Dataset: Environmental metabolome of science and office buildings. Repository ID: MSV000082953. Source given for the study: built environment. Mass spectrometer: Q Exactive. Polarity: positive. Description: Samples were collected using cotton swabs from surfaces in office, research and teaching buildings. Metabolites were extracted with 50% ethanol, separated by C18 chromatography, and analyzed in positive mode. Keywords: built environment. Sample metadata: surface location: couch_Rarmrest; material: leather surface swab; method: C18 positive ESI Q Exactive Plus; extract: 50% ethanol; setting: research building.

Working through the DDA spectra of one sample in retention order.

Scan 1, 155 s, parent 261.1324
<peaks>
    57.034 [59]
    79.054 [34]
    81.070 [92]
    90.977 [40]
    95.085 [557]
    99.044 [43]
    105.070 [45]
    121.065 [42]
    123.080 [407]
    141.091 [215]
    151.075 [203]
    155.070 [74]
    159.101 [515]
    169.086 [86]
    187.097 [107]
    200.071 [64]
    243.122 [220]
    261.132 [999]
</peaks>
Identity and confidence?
Best ion formula, uncertain: C12H21O6+. (p = 0.63).
Peak assignments: 261.132 C12H21O6+ precursor; 243.122 C12H19O5+; 187.097 C9H15O4+; 169.086 C9H13O3+; 159.101 C8H15O3+; 155.070 C8H11O3+; 151.075 C9H11O2+; 141.091 C8H13O2+; 123.080 C8H11O+; 121.065 C8H9O+; 105.070 C8H9+; 99.044 C5H7O2+; 95.085 C7H11+; 81.070 C6H9+; 79.054 C6H7+; 57.034 C3H5O+

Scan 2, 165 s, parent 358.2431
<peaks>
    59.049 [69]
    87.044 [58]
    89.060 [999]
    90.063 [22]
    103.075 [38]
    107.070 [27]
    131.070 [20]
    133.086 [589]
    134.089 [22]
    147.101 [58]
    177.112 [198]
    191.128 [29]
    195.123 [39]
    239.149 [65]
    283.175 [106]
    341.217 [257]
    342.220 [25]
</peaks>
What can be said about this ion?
Ion C15H36NO8+, likely [M+NH4]+ of C15H32O8; structure open. (p = 0.99).
Peak assignments: 341.217 C15H33O8+; 283.175 C12H27O7+; 239.149 C10H23O6+; 177.112 C8H17O4+; 147.101 C7H15O3+; 133.086 C6H13O3+; 89.060 C4H9O2+; 87.044 C4H7O2+; 59.049 C3H7O+
Candidates for C15H32O8 [M+NH4]+, with the chance of each: 0.30 COCCOCCOCCOCCOCCOCCOCCO; 0.19 OCCCOCCOCCOCCOCCOCCOCCO; 0.17 CC(O)COCCOCCOCCOCCOCCOCCO; 0.03 CC(CO)OCCOCCOCCOCCOCCOCCO (in silico); 0.31 not listed

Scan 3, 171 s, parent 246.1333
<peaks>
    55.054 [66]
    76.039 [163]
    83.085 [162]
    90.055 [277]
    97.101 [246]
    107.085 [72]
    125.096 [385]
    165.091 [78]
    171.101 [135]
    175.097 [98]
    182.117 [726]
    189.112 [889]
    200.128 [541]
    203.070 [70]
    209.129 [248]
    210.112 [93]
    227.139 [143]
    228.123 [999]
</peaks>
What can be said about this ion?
Level 3: related to the [M+H]+ ion of Suberyl glycine, O=C(O)CCCCCCC(O)=NCC(=O)O, with +CH2 (+14.0157 Da). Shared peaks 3, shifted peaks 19. So [M+H]+ of C11H19NO5. Most simply one more CH2 (methylated form or homolog), position undetermined. The scaffold is a hypothesis.
Peak assignments: 228.123 C11H18NO4+; 210.112 C11H16NO3+; 200.128 C10H18NO3+; 189.112 C9H17O4+; 182.117 C10H16NO2+; 175.097 C8H15O4+; 171.101 C9H15O3+; 165.091 C10H13O2+; 125.096 C8H13O+; 107.085 C8H11+; 97.101 C7H13+; 90.055 C3H8NO2+; 83.085 C6H11+; 76.039 C2H6NO2+; 55.054 C4H7+

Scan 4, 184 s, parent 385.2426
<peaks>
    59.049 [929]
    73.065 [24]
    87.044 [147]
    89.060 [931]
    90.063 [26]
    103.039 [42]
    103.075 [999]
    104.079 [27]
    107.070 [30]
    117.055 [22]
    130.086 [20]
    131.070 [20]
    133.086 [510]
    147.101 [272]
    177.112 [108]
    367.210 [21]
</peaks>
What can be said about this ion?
Ion C17H37O9+, likely [M+H]+ of C17H36O9; structure open. (p = 0.95).
Peak assignments: 177.112 C8H17O4+; 147.101 C7H15O3+; 133.086 C6H13O3+; 103.075 C5H11O2+; 103.039 C4H7O3+; 89.060 C4H9O2+; 87.044 C4H7O2+; 59.049 C3H7O+
Candidates for C17H36O9 [M+H]+, with the chance of each: 0.49 COCCOCCOCCOCCOCCOCCOCCOCCO; 0.51 not listed

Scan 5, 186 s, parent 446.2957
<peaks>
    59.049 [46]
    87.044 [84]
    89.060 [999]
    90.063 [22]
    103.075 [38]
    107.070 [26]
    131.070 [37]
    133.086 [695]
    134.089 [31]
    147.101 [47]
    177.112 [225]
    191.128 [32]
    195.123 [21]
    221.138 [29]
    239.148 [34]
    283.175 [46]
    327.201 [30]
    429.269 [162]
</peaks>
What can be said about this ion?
Ion C19H44NO10+, likely [M+NH4]+ of C19H40O10; structure open. (p = 0.99).
Peak assignments: 429.269 C19H41O10+; 283.175 C12H27O7+; 177.112 C8H17O4+; 147.101 C7H15O3+; 133.086 C6H13O3+; 89.060 C4H9O2+; 87.044 C4H7O2+; 59.049 C3H7O+
Candidates for C19H40O10 [M+NH4]+, with the chance of each: 0.27 CC(O)COCCOCCOCCOCCOCCOCCOCCOCCO; 0.09 CC(CO)OCCOCCOCCOCCOCCOCCOCCOCCO (in silico); 0.07 nonaethylene glycol monomethyl ether, COCCOCCOCCOCCOCCOCCOCCOCCOCCO; 0.04 OCCCOCCOCCOCCOCCOCCOCCOCCOCCO (in silico); 0.53 not listed

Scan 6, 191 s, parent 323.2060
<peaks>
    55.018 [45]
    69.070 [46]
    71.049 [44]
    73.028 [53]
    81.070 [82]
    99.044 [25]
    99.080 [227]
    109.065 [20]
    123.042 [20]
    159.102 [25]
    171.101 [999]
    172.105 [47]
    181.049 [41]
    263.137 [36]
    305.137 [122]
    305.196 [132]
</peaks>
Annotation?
Ion C15H31O7+, likely [M+H]+ of C15H30O7; structure open. (p = 0.80).
Peak assignments: 305.196 C15H29O6+; 171.101 C9H15O3+; 99.080 C6H11O+; 81.070 C6H9+; 73.028 C3H5O2+; 71.049 C4H7O+; 69.070 C5H9+; 55.018 C3H3O+
Candidates for C15H30O7 [M+H]+, with the chance of each: 0.05 CCC(CO)(CO)COCOCC(CC)(CO)COC(C)=O (in silico); 0.05 CC1OCC(OCCCO)C(OCCCO)C1OCCCO; 0.03 bis[2-(hydroxymethyl)-2-(methoxymethyl)butyl] carbonate, CCC(CO)(COC)COC(=O)OCC(CC)(CO)COC; 0.87 not listed

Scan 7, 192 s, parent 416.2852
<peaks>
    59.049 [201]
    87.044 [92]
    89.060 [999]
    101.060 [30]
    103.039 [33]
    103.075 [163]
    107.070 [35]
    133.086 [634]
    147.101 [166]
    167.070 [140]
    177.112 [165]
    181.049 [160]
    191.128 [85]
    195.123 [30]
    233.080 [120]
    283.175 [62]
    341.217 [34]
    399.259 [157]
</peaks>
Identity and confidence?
Ion C18H42NO9+, likely [M+NH4]+ of C18H38O9; structure open. (p = 0.97).
Peak assignments: 399.259 C18H39O9+; 283.175 C12H27O7+; 191.128 C9H19O4+; 181.049 C9H9O4+; 177.112 C8H17O4+; 167.070 C9H11O3+; 147.101 C7H15O3+; 133.086 C6H13O3+; 103.075 C5H11O2+; 89.060 C4H9O2+; 87.044 C4H7O2+; 59.049 C3H7O+
Candidates for C18H38O9 [M+NH4]+, with the chance of each: 0.13 CC(O)COC(C)COCCOCCOCCOCCOCCOCCO (in silico); 0.05 COCCOCCOCCOCCOCCOCCOCCOCCCO; 0.05 COCCOCCOCCOCCOCCOCCOCCOCCOC; 0.03 CC(CO)OCC(C)OCCOCCOCCOCCOCCOCCO (in silico); 0.74 not listed

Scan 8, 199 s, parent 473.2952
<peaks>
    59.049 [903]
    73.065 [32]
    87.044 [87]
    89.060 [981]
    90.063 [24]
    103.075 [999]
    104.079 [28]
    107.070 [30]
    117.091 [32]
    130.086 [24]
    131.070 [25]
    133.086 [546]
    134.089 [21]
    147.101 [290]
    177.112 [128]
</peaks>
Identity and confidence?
The ion is C21H45O11+. (p = 0.94).
Peak assignments: 177.112 C8H17O4+; 147.101 C7H15O3+; 133.086 C6H13O3+; 103.075 C5H11O2+; 89.060 C4H9O2+; 87.044 C4H7O2+; 59.049 C3H7O+

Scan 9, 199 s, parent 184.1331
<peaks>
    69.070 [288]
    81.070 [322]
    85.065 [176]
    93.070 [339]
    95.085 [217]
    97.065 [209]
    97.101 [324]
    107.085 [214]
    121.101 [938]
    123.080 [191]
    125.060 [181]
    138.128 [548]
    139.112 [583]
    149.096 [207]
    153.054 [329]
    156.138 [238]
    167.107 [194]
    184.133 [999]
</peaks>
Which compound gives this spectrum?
The ion is C10H18NO2+. (p = 1.00).
Peak assignments: 184.133 C10H18NO2+ precursor; 167.107 C10H15O2+; 156.138 C9H18NO+; 149.096 C10H13O+; 139.112 C9H15O+; 138.128 C9H16N+; 125.060 C7H9O2+; 123.080 C8H11O+; 121.101 C9H13+; 107.085 C8H11+; 97.101 C7H13+; 97.065 C6H9O+; 95.085 C7H11+; 93.070 C7H9+; 85.065 C5H9O+; 81.070 C6H9+; 69.070 C5H9+

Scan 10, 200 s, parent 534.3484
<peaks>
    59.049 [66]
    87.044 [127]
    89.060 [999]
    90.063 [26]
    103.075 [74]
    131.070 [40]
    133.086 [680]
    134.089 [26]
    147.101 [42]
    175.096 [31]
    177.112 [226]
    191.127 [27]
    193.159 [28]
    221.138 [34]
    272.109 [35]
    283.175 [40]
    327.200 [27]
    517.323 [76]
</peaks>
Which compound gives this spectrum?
Ion C23H52NO12+, likely [M+NH4]+ of C23H48O12; structure open. (p = 0.98).
Peak assignments: 517.323 C23H49O12+; 177.112 C8H17O4+; 147.101 C7H15O3+; 133.086 C6H13O3+; 131.070 C6H11O3+; 103.075 C5H11O2+; 89.060 C4H9O2+; 87.044 C4H7O2+; 59.049 C3H7O+
Candidates for C23H48O12 [M+NH4]+, with the chance of each: 0.30 CC(O)COCCOCCOCCOCCOCCOCCOCCOCCOCCOCCO; 0.28 COCCOCCOCCOCCOCCOCCOCCOCCOCCOCCOCCO; 0.12 OCCCOCCOCCOCCOCCOCCOCCOCCOCCOCCOCCO; 0.03 CC(CO)OCCOCCOCCOCCOCCOCCOCCOCCOCCOCCO (in silico); 0.27 not listed

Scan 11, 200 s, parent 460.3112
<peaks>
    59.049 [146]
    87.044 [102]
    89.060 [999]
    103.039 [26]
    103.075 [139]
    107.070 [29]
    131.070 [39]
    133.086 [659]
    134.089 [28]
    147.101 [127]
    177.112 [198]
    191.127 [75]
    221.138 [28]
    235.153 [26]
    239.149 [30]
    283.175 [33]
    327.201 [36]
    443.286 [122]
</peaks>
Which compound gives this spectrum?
Ion C20H46NO10+, likely [M+NH4]+ of C20H42O10; structure open. Class: Organooxygen compounds. (p = 0.99).
Peak assignments: 443.286 C20H43O10+; 191.127 C9H19O4+; 177.112 C8H17O4+; 147.101 C7H15O3+; 133.086 C6H13O3+; 103.075 C5H11O2+; 89.060 C4H9O2+; 87.044 C4H7O2+; 59.049 C3H7O+
Candidates for C20H42O10 [M+NH4]+, with the chance of each: 0.09 CC(O)COC(C)COCCOCCOCCOCCOCCOCCOCCO (in silico); 0.06 CC(CO)OCC(C)OCCOCCOCCOCCOCCOCCOCCO (in silico); 0.85 not listed

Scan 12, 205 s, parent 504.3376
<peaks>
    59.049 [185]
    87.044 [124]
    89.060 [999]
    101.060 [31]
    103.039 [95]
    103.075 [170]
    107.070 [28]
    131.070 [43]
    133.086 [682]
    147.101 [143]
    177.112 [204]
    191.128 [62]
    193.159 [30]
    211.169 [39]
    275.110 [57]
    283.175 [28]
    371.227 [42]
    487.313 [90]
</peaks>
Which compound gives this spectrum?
Ion C22H50NO11+, likely [M+NH4]+ of C22H46O11; structure open. Class: Organooxygen compounds. (p = 0.97).
Peak assignments: 371.227 C16H35O9+; 191.128 C9H19O4+; 177.112 C8H17O4+; 147.101 C7H15O3+; 133.086 C6H13O3+; 131.070 C6H11O3+; 103.075 C5H11O2+; 103.039 C4H7O3+; 89.060 C4H9O2+; 87.044 C4H7O2+; 59.049 C3H7O+
Candidates for C22H46O11 [M+NH4]+, with the chance of each: 0.08 CC(O)COC(C)COCCOCCOCCOCCOCCOCCOCCOCCO (in silico); 0.08 COCCOCCOCCOCCOCCOCCOCCOCCOCCOCCOC; 0.03 COCCOCCOCCOCCOCCOCCOCCOCCOCCOCCCO; 0.81 not listed

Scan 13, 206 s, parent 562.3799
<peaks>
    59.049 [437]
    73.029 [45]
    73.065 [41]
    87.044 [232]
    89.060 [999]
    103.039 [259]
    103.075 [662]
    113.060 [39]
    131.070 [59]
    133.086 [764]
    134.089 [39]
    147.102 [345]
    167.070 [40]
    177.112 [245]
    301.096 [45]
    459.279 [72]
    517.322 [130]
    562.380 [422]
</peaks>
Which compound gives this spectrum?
Ion C25H56NO12+, likely [M+NH4]+ of C25H52O12; structure open. (p = 0.95).
Peak assignments: 562.380 C25H56NO12+ precursor; 517.322 C23H49O12+; 459.279 C20H43O11+; 177.112 C8H17O4+; 147.102 C7H15O3+; 133.086 C6H13O3+; 131.070 C6H11O3+; 103.075 C5H11O2+; 103.039 C4H7O3+; 89.060 C4H9O2+; 87.044 C4H7O2+; 73.065 C4H9O+; 73.029 C3H5O2+; 59.049 C3H7O+
Candidates for C25H52O12 [M+NH4]+, with the chance of each: 0.06 CC(C)OCCOCCOCCOCCOCCOCCOCCOCCOCCOCCOCCO; 0.05 CCOCCOCCOCCOCCOCCOCCOCCOCCOCCOCCOCCOC; 0.04 CC(COCCOCCOCCOCCOCCO)OCC(C)OCC(C)OCCOCCOCCO (in silico); 0.85 not listed

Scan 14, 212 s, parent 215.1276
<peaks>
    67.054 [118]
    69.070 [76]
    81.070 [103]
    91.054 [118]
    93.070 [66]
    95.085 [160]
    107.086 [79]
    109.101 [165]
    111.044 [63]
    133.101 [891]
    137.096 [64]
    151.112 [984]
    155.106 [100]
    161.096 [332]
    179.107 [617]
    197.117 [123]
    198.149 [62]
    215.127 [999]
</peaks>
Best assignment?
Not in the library, but it fragments like Dodecanedioic acid (O=C(O)CCCCCCCCCCC(=O)O) offset by -16.0313 = -CH4. (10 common, 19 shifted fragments) Ion C11H19O4+, neutral C11H18O4. Treat the relationship as a lead only.
Peak assignments: 215.127 C11H19O4+ precursor; 197.117 C11H17O3+; 179.107 C11H15O2+; 161.096 C11H13O+; 151.112 C10H15O+; 133.101 C10H13+; 109.101 C8H13+; 107.086 C8H11+; 95.085 C7H11+; 93.070 C7H9+; 91.054 C7H7+; 81.070 C6H9+; 69.070 C5H9+; 67.054 C5H7+

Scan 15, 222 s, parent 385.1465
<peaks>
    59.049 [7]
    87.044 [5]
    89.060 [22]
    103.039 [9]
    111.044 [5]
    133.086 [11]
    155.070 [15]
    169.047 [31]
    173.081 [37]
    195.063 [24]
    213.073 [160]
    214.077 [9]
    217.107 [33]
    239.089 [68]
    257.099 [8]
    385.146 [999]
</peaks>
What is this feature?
Ion C16H26NaO9+, likely [M+Na]+ of C16H26O9; structure open. Class: Carboxylic acids and derivatives. (p = 0.99).
Peak assignments: 385.146 C16H26NaO9+ precursor; 257.099 C10H18NaO6+; 239.089 C10H16NaO5+; 217.107 C10H17O5+; 213.073 C8H14NaO5+; 195.063 C8H12NaO4+; 173.081 C8H13O4+; 169.047 C6H10NaO4+; 155.070 C8H11O3+; 133.086 C6H13O3+; 103.039 C4H7O3+; 89.060 C4H9O2+; 59.049 C3H7O+
Candidates for C16H26O9 [M+Na]+, with the chance of each: 0.19 O=C(O)CCCCC(=O)OCCOC(=O)CCCCC(=O)OCCO (in silico); 0.81 not listed

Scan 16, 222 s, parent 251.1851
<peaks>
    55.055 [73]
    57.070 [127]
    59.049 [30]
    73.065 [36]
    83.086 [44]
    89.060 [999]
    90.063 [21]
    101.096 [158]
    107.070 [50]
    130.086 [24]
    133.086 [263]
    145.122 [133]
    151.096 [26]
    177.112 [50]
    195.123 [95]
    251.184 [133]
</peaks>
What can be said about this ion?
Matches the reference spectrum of Tetraethyleneglycol monobutyl ether. Formula C12H26O5, ion [M+H]+, structure CCCCOCCOCCOCCOCCO.
Peak assignments: 251.184 C12H27O5+ precursor; 195.123 C8H19O5+ (piece *OCCOCCOCCOCCO); 177.112 C8H17O4+ (piece *CCOCCOCCOCCO); 151.096 C6H15O4+ (piece *OCCOCCOCCO); 145.122 C8H17O2+ (piece *CCOCCOCCCC); 133.086 C6H13O3+ (piece *CCOCCOCCO); 107.070 C4H11O3+ (piece *OCCOCCO); 101.096 C6H13O+ (piece *CCOCCCC); 89.060 C4H9O2+ (piece *CCOCCO); 83.086 C6H11+; 73.065 C4H9O+ (piece *OCCCC); 59.049 C3H7O+; 57.070 C4H9+ (piece *CCCC); 55.055 C4H7+

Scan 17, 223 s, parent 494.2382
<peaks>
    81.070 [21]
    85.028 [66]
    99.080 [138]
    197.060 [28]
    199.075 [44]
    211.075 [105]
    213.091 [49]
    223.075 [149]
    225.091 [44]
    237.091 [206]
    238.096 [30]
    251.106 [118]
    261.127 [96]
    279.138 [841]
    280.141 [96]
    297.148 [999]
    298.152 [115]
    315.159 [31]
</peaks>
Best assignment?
Ion C25H36NO9+, likely [M+NH4]+ of C25H32O9; structure open. (p = 0.99).
Peak assignments: 297.148 C19H21O3+; 261.127 C19H17O+; 251.106 C17H15O2+; 237.091 C16H13O2+; 225.091 C15H13O2+; 223.075 C15H11O2+; 213.091 C14H13O2+; 211.075 C14H11O2+; 199.075 C13H11O2+; 99.080 C6H11O+; 85.028 C4H5O2+

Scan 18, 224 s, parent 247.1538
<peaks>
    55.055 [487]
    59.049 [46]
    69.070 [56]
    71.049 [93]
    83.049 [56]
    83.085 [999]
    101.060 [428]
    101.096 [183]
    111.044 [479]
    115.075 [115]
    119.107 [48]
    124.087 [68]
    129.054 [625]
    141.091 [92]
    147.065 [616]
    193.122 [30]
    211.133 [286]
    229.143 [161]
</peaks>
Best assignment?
Ion C12H23O5+, likely [M+H]+ of C12H22O5; structure open. (p = 0.97).
Peak assignments: 229.143 C12H21O4+; 211.133 C12H19O3+; 147.065 C6H11O4+; 141.091 C8H13O2+; 129.054 C6H9O3+; 119.107 C6H15O2+; 115.075 C6H11O2+; 111.044 C6H7O2+; 101.096 C6H13O+; 101.060 C5H9O2+; 83.085 C6H11+; 83.049 C5H7O+; 71.049 C4H7O+; 69.070 C5H9+; 59.049 C3H7O+; 55.055 C4H7+
Candidates for C12H22O5 [M+H]+, with the chance of each: 0.06 6-(6-hydroxyhexoxy)-6-oxohexanoic acid, O=C(O)CCCCC(=O)OCCCCCCO (in silico); 0.06 6-(3-hydroxyhexoxy)-6-oxohexanoic acid, CCCC(O)CCOC(=O)CCCCC(=O)O; 0.04 6-(4-hydroxyhexoxy)-6-oxohexanoic acid, CCC(O)CCCOC(=O)CCCCC(=O)O; 0.04 6-(2-hydroxyhexoxy)-6-oxohexanoic acid, CCCCC(O)COC(=O)CCCCC(=O)O; 0.80 not listed

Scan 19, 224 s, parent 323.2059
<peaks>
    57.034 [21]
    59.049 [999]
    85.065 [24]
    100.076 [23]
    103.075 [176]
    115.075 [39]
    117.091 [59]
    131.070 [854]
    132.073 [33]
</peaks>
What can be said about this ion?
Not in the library, but it fragments like PPG (5) (CC(O)COC(C)COC(C)COC(C)COC(C)CO) offset by +13.9793 = +O -H2. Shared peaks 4, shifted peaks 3. So [M+H]+ of C15H30O7. Suggests CH2 oxidized to a carbonyl. The scaffold is a hypothesis.
Peak assignments: 131.070 C6H11O3+; 117.091 C6H13O2+; 115.075 C6H11O2+; 59.049 C3H7O+; 57.034 C3H5O+

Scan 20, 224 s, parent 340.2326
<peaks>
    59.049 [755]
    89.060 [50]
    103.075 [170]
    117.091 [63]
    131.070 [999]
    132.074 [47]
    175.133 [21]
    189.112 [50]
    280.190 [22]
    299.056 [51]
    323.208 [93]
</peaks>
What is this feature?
Ion C15H34NO7+, likely [M+NH4]+ of C15H30O7; structure open. (p = 0.99).
Peak assignments: 131.070 C6H11O3+; 117.091 C6H13O2+; 103.075 C5H11O2+; 89.060 C4H9O2+; 59.049 C3H7O+
Candidates for C15H30O7 [M+NH4]+, with the chance of each: 0.17 CC(O)COC(C)COC(C)COC(C)COC(C)C(=O)O (in silico); 0.83 not listed
